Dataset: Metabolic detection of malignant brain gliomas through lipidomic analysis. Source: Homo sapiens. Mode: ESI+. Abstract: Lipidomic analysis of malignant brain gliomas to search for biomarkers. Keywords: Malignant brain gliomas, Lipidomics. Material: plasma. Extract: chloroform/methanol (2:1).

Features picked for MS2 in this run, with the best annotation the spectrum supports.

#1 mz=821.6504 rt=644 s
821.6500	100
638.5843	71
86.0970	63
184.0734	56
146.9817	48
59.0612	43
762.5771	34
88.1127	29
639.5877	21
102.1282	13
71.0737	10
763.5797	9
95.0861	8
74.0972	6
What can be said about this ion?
C46H91N2NaO6P+; most likely C46H91N2O6P as [M+Na]+. No structure assigned.
Peaks: 821.6500: precursor | 762.5771: C43H82NNaO6P+ (C3H9N lost) | 102.1282: C6H16N+ | 95.0861: C7H11+ | 88.1127: C5H14N+ | 86.0970: C5H12N+ | 74.0972: C4H12N+ | 59.0612: C2H7N2+

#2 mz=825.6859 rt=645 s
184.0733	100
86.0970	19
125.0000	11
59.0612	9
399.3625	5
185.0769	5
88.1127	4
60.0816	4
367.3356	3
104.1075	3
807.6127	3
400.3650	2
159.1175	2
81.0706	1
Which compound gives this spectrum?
Ion formula C48H94N2O6P+; adduct and structure open.
Peaks: 399.3625: C28H47O+ | 125.0000: C2H6O4P+ | 86.0970: C5H12N+ | 59.0612: C2H7N2+

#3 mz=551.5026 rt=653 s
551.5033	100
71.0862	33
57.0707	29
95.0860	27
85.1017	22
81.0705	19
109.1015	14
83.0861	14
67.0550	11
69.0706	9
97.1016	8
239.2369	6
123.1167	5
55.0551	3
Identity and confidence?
Ion formula C35H67O4+; adduct and structure open.
Peaks: 551.5033: precursor | 239.2369: C16H31O+ | 123.1167: C9H15+ | 109.1015: C8H13+ | 97.1016: C7H13+ | 95.0860: C7H11+ | 85.1017: C6H13+ | 83.0861: C6H11+ | 81.0705: C6H9+ | 71.0862: C5H11+ | 69.0706: C5H9+ | 67.0550: C5H7+ | 57.0707: C4H9+ | 55.0551: C4H7+

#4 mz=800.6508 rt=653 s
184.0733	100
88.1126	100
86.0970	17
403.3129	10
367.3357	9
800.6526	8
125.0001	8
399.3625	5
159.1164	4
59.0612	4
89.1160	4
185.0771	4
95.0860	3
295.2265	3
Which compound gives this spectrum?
ether phosphatidylcholine; PC O-38:2; C46H90NO7P; [M+H]+.
Peaks: 800.6526: precursor | 399.3625: C28H47O+ | 367.3357: C27H43+ | 125.0001: C2H6O4P+ | 88.1126: C5H14N+ | 86.0970: C5H12N+

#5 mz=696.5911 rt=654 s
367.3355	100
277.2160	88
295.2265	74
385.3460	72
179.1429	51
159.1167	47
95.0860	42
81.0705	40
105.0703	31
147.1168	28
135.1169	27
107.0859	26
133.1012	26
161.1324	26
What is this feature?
C45H78NO4+; most likely C45H74O4 as [M+NH4]+. No structure assigned. Likely class: Steroids and steroid derivatives.
Peaks: 385.3460: C27H45O+ | 367.3355: C27H43+ | 295.2265: C18H31O3+ | 277.2160: C18H29O2+ | 179.1429: C12H19O+ | 161.1324: C12H17+ | 159.1167: C12H15+ | 147.1168: C11H15+ | 135.1169: C10H15+ | 133.1012: C10H13+ | 107.0859: C8H11+ | 105.0703: C8H9+ | 95.0860: C7H11+ | 81.0705: C6H9+

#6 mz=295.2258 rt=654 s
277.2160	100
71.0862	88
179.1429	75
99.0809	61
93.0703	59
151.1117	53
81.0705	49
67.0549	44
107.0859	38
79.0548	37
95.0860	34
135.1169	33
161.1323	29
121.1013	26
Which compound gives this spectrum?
Ion formula C18H31O3+; adduct and structure open.
Peaks: 277.2160: C18H29O2+ (H2O lost) | 179.1429: C12H19O+ | 161.1323: C12H17+ | 151.1117: C10H15O+ | 135.1169: C10H15+ | 121.1013: C9H13+ | 107.0859: C8H11+ | 99.0809: C6H11O+ | 95.0860: C7H11+ | 93.0703: C7H9+ | 81.0705: C6H9+ | 79.0548: C6H7+ | 71.0862: C5H11+ | 67.0549: C5H7+

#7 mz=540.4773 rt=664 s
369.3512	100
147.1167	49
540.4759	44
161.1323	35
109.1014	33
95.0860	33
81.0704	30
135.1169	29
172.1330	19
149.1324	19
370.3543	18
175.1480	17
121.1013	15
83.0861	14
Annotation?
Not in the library, but it fragments like a known compound (CC(C)CCCC(C)C1CCC2C3CC=C4CC(NC5(C(=O)O)CCCC5)CCC4(C)C3CCC12C) offset by +42.0470 = +C3H6. Ion C36H62NO2+, neutral C36H61NO2.
Peaks: 540.4759: precursor | 369.3512: C27H45+ | 175.1480: C13H19+ | 172.1330: C9H18NO2+ | 161.1323: C12H17+ | 149.1324: C11H17+ | 147.1167: C11H15+ | 135.1169: C10H15+ | 121.1013: C9H13+ | 109.1014: C8H13+ | 95.0860: C7H11+ | 83.0861: C6H11+ | 81.0704: C6H9+

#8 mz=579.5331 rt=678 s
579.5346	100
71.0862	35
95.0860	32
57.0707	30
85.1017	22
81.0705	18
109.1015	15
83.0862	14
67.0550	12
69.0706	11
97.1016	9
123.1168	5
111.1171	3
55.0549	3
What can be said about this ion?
Ion formula C37H71O4+; adduct and structure open. Likely class: Glycerolipids.
Peaks: 579.5346: precursor | 123.1168: C9H15+ | 111.1171: C8H15+ | 109.1015: C8H13+ | 97.1016: C7H13+ | 95.0860: C7H11+ | 85.1017: C6H13+ | 83.0862: C6H11+ | 81.0705: C6H9+ | 71.0862: C5H11+ | 69.0706: C5H9+ | 67.0550: C5H7+ | 57.0707: C4H9+ | 55.0549: C4H7+
